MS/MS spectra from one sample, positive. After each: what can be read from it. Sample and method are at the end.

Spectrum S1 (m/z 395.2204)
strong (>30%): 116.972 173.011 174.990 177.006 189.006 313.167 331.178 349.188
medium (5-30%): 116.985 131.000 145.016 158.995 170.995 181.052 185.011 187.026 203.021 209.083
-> Not annotated. Elutes at 405 s.

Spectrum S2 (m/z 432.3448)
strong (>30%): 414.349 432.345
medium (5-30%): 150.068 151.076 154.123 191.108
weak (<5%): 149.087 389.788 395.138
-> No confident match or formula. Elutes at 413 s.

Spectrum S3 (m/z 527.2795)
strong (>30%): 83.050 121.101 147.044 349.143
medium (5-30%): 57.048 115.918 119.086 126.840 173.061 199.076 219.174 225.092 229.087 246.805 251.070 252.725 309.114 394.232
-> Ion C34H39O5+, likely [M+H]+ of C34H38O5; structure open. Likely class: Diarylheptanoids. Estimated probability 0.94. Elutes at 358 s.
Fragment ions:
83.050: C5H7O+
119.086: C9H11+
121.101: C9H13+
147.044: C9H7O2+
173.061: C11H9O2+
199.076: C13H11O2+
219.174: C15H23O+
225.092: C15H13O2+
251.070: C16H11O3+
309.114: C19H17O4+
349.143: C22H21O4+

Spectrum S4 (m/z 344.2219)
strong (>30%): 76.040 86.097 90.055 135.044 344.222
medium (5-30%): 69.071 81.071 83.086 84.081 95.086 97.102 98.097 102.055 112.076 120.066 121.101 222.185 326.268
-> Ion C21H30NO3+, likely [M+H]+ of C21H29NO3; structure open. Likely class: Benzodioxoles. Estimated probability 0.97. Elutes at 336 s.
Ranked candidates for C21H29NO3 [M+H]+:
0.30 Piperolein B, O=C(CCCCCCC=Cc1ccc2c(c1)OCO2)N1CCCCC1
0.03 CC(CCCCC=Cc1ccc2c(c1)OCO2)C(=O)N1CCCCC1 (in silico)
0.67 none of these
Fragment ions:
69.071: C5H9+
76.040: C2H6NO2+
81.071: C6H9+
83.086: C6H11+
84.081: C5H10N+
86.097: C5H12N+
90.055: C3H8NO2+
95.086: C7H11+
97.102: C7H13+
98.097: C6H12N+
102.055: C4H8NO2+
112.076: C6H10NO+
120.066: C4H10NO3+
121.101: C9H13+
135.044: C8H7O2+
222.185: C14H24NO+
344.222: C21H30NO3+ (precursor)

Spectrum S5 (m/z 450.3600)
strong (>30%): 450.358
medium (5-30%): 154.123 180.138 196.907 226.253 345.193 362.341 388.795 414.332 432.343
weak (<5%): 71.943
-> No confident match or formula. Elutes at 418 s.

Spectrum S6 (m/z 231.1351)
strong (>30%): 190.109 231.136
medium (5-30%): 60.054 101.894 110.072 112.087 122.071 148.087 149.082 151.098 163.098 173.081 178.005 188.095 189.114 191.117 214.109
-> The ion is C11H15N6+. This ion alone may not settle the call. Estimated probability 0.94. Elutes at 604 s.
Fragment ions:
110.072: C5H8N3+
112.087: C5H10N3+
122.071: C6H8N3+
148.087: C8H10N3+
149.082: C7H9N4+
151.098: C7H11N4+
163.098: C8H11N4+
189.114: C10H13N4+
190.109: C9H12N5+
191.117: C9H13N5+•
214.109: C11H12N5+
231.136: C11H15N6+ (precursor)

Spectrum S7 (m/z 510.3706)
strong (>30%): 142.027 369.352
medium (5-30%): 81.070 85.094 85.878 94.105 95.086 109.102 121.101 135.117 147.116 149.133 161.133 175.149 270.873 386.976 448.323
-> [M+H]+ of C29H52NO4P; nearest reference CC(C)CCCC(C)C1CCC2C3CC=C4CC(OP(=O)(O)OCCN)CCC4(C)C3CCC12C, or a close isomer. Elutes at 371 s.
Fragment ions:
81.070: C6H9+
95.086: C7H11+
109.102: C8H13+
121.101: C9H13+
135.117: C10H15+
142.027: C2H9NO4P+
147.116: C11H15+
149.133: C11H17+
161.133: C12H17+
175.149: C13H19+
369.352: C27H45+

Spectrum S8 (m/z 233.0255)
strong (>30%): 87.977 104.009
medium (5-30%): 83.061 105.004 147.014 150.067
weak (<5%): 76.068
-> Unknown. Elutes at 575 s.

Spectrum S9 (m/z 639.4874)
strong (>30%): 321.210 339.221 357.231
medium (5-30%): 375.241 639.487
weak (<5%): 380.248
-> Unassigned. Elutes at 348 s.

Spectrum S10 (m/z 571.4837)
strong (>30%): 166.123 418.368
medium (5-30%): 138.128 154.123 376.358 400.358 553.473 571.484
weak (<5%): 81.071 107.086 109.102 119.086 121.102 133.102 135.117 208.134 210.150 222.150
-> Formula C36H62N2O3 ([M+H]+), rings plus double bonds: 7. No structure assigned. Elutes at 471 s.
Fragment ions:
138.128: C9H16N+
154.123: C9H16NO+
166.123: C10H16NO+
376.358: C25H46NO+
400.358: C27H46NO+
418.368: C27H48NO2+
553.473: C36H61N2O2+
571.484: C36H63N2O3+ (precursor)

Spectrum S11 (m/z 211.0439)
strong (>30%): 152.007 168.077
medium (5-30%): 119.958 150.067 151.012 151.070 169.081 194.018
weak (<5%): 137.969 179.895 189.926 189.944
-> Unknown. Elutes at 453 s.

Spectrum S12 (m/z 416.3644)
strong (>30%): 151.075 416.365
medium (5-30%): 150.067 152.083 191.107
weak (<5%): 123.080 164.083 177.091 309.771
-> No annotation. Elutes at 474 s.

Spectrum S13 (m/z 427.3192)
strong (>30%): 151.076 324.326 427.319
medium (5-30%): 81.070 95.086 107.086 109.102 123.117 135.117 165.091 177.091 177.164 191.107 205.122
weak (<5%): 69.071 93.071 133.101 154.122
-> The ion is C28H43O3+. Likely class: Prenol lipids. Estimated probability 0.97. Elutes at 346 s.
Fragment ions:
69.071: C5H9+
81.070: C6H9+
93.071: C7H9+
95.086: C7H11+
107.086: C8H11+
109.102: C8H13+
123.117: C9H15+
133.101: C10H13+
135.117: C10H15+
151.076: C9H11O2+
165.091: C10H13O2+
177.091: C11H13O2+
177.164: C13H21+
191.107: C12H15O2+
205.122: C13H17O2+
427.319: C28H43O3+ (precursor)

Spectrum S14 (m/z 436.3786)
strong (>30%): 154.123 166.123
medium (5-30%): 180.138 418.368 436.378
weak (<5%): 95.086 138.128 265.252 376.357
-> The ion is C27H50NO3+. Estimated probability 0.99. Elutes at 436 s.
Fragment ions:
138.128: C9H16N+
154.123: C9H16NO+
166.123: C10H16NO+
180.138: C11H18NO+
376.357: C25H46NO+
418.368: C27H48NO2+
436.378: C27H50NO3+ (precursor)

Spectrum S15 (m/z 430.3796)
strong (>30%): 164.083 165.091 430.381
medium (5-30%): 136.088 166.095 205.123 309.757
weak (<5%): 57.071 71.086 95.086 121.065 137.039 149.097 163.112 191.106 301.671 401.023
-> Unassigned. Elutes at 483 s.

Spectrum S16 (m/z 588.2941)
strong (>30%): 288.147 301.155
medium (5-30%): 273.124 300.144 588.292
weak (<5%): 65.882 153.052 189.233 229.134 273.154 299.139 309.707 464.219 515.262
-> No confident match or formula. Elutes at 437 s.

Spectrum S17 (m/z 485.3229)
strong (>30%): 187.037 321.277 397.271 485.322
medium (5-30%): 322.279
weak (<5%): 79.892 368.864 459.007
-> Unknown. Elutes at 363 s.

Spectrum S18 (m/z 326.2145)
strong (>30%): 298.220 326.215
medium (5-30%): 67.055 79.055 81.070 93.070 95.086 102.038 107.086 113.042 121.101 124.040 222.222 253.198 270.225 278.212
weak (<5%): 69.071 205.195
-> The ion is C18H32NO2S+. Estimated probability 0.97. Elutes at 347 s.
Fragment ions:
67.055: C5H7+
69.071: C5H9+
79.055: C6H7+
81.070: C6H9+
93.070: C7H9+
95.086: C7H11+
102.038: C4H8NS+
107.086: C8H11+
113.042: C6H9S+
121.101: C9H13+
124.040: C6H6NO2+
205.195: C15H25+
222.222: C15H28N+
253.198: C16H29S+
270.225: C16H32NS+
278.212: C17H28NO2+
298.220: C17H32NOS+
326.215: C18H32NO2S+ (precursor)

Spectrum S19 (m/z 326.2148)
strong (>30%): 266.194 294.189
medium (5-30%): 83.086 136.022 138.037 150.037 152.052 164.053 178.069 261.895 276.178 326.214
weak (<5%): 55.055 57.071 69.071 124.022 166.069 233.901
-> Ion C18H32NO2S+, likely [M+H]+ of C18H31NO2S; structure open. Likely class: Azoles. Estimated probability 1.00. Elutes at 422 s.
Ranked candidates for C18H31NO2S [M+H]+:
0.14 CCCCCCCCCCCCCc1scnc1C(=O)OC (in silico)
0.86 none of these
Fragment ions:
83.086: C6H11+
124.022: C6H6NS+
136.022: C7H6NS+
138.037: C7H8NS+
150.037: C8H8NS+
152.052: C8H10NS+
164.053: C9H10NS+
166.069: C9H12NS+
178.069: C10H12NS+
266.194: C16H28NS+
276.178: C17H26NS+
294.189: C17H28NOS+
326.214: C18H32NO2S+ (precursor)

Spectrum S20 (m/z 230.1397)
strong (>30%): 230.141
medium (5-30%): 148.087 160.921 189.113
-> The ion is C12H16N5+. Estimated probability 0.91. Elutes at 580 s.
Fragment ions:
148.087: C8H10N3+
189.113: C10H13N4+
230.141: C12H16N5+ (precursor)

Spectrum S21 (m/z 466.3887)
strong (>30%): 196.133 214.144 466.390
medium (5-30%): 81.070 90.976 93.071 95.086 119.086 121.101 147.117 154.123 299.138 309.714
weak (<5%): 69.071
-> Ion formula probably C28H52NO4+. Estimated probability 0.73. Elutes at 335 s.
Fragment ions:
69.071: C5H9+
81.070: C6H9+
93.071: C7H9+
95.086: C7H11+
119.086: C9H11+
121.101: C9H13+
147.117: C11H15+
154.123: C9H16NO+
196.133: C11H18NO2+
214.144: C11H20NO3+
466.390: C28H52NO4+ (precursor)

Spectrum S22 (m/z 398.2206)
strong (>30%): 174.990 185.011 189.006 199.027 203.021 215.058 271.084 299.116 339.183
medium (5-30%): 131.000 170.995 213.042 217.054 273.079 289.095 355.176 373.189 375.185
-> No annotation. Elutes at 347 s.

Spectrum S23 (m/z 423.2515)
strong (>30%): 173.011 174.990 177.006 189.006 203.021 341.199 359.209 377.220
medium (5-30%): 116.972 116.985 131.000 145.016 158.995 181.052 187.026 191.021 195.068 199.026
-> No annotation. Elutes at 429 s.

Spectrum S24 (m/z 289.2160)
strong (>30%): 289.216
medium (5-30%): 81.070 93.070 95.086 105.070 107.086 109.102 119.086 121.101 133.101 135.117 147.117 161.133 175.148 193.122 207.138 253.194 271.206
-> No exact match. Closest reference: FA 20:4;O ([M+H-H2O]+ 303.2319), shifted by -14.0157 (-CH2). Ion formula C19H29O2+. The link is tentative. Elutes at 339 s.
Fragment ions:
81.070: C6H9+
93.070: C7H9+
95.086: C7H11+
105.070: C8H9+
107.086: C8H11+
109.102: C8H13+
119.086: C9H11+
121.101: C9H13+
133.101: C10H13+
135.117: C10H15+
147.117: C11H15+
161.133: C12H17+
175.148: C13H19+
193.122: C12H17O2+
207.138: C13H19O2+
271.206: C19H27O+
289.216: C19H29O2+ (precursor)

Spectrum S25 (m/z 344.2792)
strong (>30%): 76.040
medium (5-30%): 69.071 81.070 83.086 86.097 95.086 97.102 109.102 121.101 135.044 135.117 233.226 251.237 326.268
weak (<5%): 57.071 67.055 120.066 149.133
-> The ion is C19H38NO4+. Likely class: Carboxylic acids and derivatives. Estimated probability 1.00. Elutes at 343 s.
Fragment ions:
57.071: C4H9+
67.055: C5H7+
69.071: C5H9+
76.040: C2H6NO2+
81.070: C6H9+
83.086: C6H11+
86.097: C5H12N+
95.086: C7H11+
97.102: C7H13+
109.102: C8H13+
121.101: C9H13+
135.044: C8H7O2+
135.117: C10H15+
233.226: C17H29+
251.237: C17H31O+

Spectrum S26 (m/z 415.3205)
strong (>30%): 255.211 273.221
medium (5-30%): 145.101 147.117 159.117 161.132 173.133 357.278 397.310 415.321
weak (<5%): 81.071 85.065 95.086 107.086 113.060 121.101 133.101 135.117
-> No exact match. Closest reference: Tigogenin, CC1CCC2(OC1)OC1CC3C4CCC5CC(O)CCC5(C)C4CCC3(C)C1C2C ([M+H]+ 417.3363), shifted by -2.0157 (-H2). Ion C27H43O3+, neutral C27H42O3. Most simply two fewer hydrogens (one more ring or double bond), position undetermined. Treat the relationship as a lead only. Elutes at 344 s.
Fragment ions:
81.071: C6H9+
95.086: C7H11+
107.086: C8H11+
121.101: C9H13+
133.101: C10H13+
135.117: C10H15+
145.101: C11H13+
147.117: C11H15+
159.117: C12H15+
161.132: C12H17+
173.133: C13H17+
255.211: C19H27+
273.221: C19H29O+
415.321: C27H43O3+ (precursor)

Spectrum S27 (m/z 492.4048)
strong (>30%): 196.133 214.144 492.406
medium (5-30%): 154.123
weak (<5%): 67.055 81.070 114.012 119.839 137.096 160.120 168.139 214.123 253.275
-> Ion formula probably C30H54NO4+. Estimated probability 0.85. Elutes at 349 s.
Fragment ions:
154.123: C9H16NO+
168.139: C10H18NO+
196.133: C11H18NO2+
214.123: C14H16NO+
214.144: C11H20NO3+
492.406: C30H54NO4+ (precursor)

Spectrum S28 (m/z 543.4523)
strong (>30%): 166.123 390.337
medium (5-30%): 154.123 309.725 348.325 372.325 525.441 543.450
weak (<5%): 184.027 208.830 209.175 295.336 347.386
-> Formula only (level 4): C34H58N2O3, [M+H]+. Elutes at 452 s.
Fragment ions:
154.123: C9H16NO+
166.123: C10H16NO+
295.336: C21H43+
390.337: C25H44NO2+
525.441: C34H57N2O2+
543.450: C34H59N2O3+ (precursor)

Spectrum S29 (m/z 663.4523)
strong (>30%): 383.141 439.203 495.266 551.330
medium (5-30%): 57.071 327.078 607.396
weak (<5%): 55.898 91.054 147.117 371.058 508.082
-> No confident match or formula. Elutes at 507 s.

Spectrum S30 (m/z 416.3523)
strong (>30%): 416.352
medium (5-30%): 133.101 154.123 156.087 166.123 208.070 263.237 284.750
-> The ion is C27H46NO2+. Estimated probability 0.92. Elutes at 438 s.
Ranked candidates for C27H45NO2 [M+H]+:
0.11 CCN(CC)C(=O)C(C)=CCCC(C)=CCCC(C)=CCCC(C)=CCCC(C)=O
0.07 CCN(CC(C)=CCCC(C)=CCCC(C)=CCCC(C)=CCCC(C)=O)C(C)=O
0.05 Tomatidine, CC1CCC2(NC1)OC1CC3C4CCC5CC(O)CCC5(C)C4CCC3(C)C1C2C
0.77 none of these
Fragment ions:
133.101: C10H13+
154.123: C9H16NO+
166.123: C10H16NO+
263.237: C18H31O+
416.352: C27H46NO2+ (precursor)

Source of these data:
Source: Homo sapiens
Mass spectrometer: Q Exactive
Run details: method: C18 reverse phase, ESI positive, Q Exactive; clinical group: rheumatoid arthritis; extract: methanol-water (1:1); treatment: anti-inflammatory diet; time: visit T1; material: feces
Dataset: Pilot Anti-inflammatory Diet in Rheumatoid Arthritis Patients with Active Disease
